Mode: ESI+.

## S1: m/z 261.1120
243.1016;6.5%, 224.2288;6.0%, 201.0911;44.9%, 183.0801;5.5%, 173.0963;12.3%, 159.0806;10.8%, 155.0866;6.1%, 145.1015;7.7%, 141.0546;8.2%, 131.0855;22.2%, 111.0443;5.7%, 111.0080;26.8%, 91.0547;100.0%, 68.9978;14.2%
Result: Composition C15H17O4+; not identified further. Eluted at 438 s.

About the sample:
Organism or sample type: Nodularia sphaerocarpa PCC 7804
MS platform: Q Exactive HF
This injection: material: culture supernatant; setting: shaking flask culture; extract: solid phase extraction
Dataset: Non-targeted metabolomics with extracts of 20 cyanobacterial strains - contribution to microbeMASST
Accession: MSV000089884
